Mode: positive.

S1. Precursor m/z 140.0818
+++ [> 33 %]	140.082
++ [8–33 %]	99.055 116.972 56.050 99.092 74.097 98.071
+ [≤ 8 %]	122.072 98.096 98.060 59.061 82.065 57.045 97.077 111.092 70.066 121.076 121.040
The ion is C6H10N3O+. RT = 6.0 min.
Fragment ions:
  m/z 56.050 C3H6N+ (loss of C3H4N2O)
  m/z 57.045 C2H5N2+ (loss of C4H5NO)
  m/z 59.061 C2H7N2+ (loss of C4H3NO)
  m/z 70.066 C4H8N+ (loss of C2H2N2O)
  m/z 82.065 C5H8N+ (loss of CH2N2O)
  m/z 97.077 C5H9N2+ (loss of HNCO)
  m/z 98.060 C5H8NO+ (loss of CH2N2)
  m/z 98.071 C4H8N3+ (loss of C2H2O)
  m/z 99.055 C4H7N2O+ (loss of C2H3N)
  m/z 122.072 C6H8N3+ (loss of H2O)
  m/z 140.082 C6H10N3O+ precursor

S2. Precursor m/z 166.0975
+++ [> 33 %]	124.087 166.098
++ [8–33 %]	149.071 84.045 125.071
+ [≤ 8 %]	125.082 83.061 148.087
Ion C8H12N3O+, likely [M+H]+ of C8H11N3O; structure open. RT = 6.0 min.
Fragment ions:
  m/z 83.061 C4H7N2+ (loss of C4H5NO)
  m/z 84.045 C4H6NO+ (loss of C4H6N2)
  m/z 124.087 C6H10N3+ (loss of C2H2O)
  m/z 125.071 C6H9N2O+ (loss of C2H3N)
  m/z 148.087 C8H10N3+ (loss of H2O)
  m/z 149.071 C8H9N2O+ (loss of NH3)
  m/z 166.098 C8H12N3O+ precursor
Ranked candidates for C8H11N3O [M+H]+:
  N-(2,5-dimethylpyrimidin-4-yl)acetamide, CC(=O)Nc1nc(C)ncc1C (in silico): 9%
  CC(=O)Nc1cnc(C)nc1C (in silico): 4%
  CC(=O)Nc1nc(C)cnc1C (in silico): 4%
  something else: 83%

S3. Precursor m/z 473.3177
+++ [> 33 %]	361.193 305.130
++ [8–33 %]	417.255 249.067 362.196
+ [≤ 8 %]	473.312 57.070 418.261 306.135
Ion C29H46O3P+, likely [M+H]+ of C29H45O3P; structure open. Likely class: Benzene and substituted derivatives. RT = 6.1 min.
Fragment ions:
  m/z 57.070 C4H9+
  m/z 249.067 C13H14O3P+
  m/z 305.130 C17H22O3P+
  m/z 361.193 C21H30O3P+
  m/z 417.255 C25H38O3P+ (loss of C4H8)
Ranked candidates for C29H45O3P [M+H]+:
  CC(C)(C)c1ccc(OP(C)(=O)Oc2ccc(C(C)(C)C)cc2C(C)(C)C)c(C(C)(C)C)c1: 25%
  bis(2,4-ditert-butylphenyl) methyl phosphite, COP(Oc1ccc(C(C)(C)C)cc1C(C)(C)C)Oc1ccc(C(C)(C)C)cc1C(C)(C)C: 14%
  Cc1cc(C(C)(C)C)c(OP(O)Oc2ccc(C(C)(C)C)cc2C(C)(C)C)c(C(C)(C)C)c1: 11%
  something else: 50%

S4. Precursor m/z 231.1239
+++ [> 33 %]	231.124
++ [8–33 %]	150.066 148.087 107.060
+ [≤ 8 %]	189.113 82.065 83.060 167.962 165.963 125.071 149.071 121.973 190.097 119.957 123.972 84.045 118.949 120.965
Ion C12H15N4O+, likely [M+H]+ of C12H14N4O; structure open. RT = 6.3 min.
Fragment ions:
  m/z 82.065 C5H8N+
  m/z 83.060 C4H7N2+
  m/z 84.045 C4H6NO+
  m/z 107.060 C6H7N2+
  m/z 125.071 C6H9N2O+
  m/z 148.087 C8H10N3+ (loss of C4H5NO)
  m/z 149.071 C8H9N2O+ (loss of C4H6N2)
  m/z 150.066 C7H8N3O+ (loss of C5H7N)
  m/z 189.113 C10H13N4+ (loss of C2H2O)
  m/z 190.097 C10H12N3O+ (loss of C2H3N)
  m/z 231.124 C12H15N4O+ precursor
Ranked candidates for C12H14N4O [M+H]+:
  Cc1cc(-n2c(C)nc(C)cc2=O)nc(C)n1 (in silico): 6%
  Cc1cc(N2N=C(C3CC3)CC2=O)nc(C)n1: 4%
  something else: 90%

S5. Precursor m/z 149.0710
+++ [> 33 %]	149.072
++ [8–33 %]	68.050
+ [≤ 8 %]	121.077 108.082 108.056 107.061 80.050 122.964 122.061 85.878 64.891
The ion is C8H9N2O+. RT = 6.8 min.
Fragment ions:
  m/z 68.050 C4H6N+ (loss of C4H3NO)
  m/z 80.050 C5H6N+ (loss of C3H3NO)
  m/z 107.061 C6H7N2+ (loss of C2H2O)
  m/z 108.056 C7H8O+•
  m/z 121.077 C7H9N2+ (loss of CO)
  m/z 122.061 C7H8NO+ (loss of HCN)
  m/z 149.072 C8H9N2O+ precursor

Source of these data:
Source given for the study: environmental samples
MS platform: Q Exactive
Preparation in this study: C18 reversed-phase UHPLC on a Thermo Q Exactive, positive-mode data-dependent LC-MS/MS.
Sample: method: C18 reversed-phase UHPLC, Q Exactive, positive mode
Study: EMP 500 Metabolomics
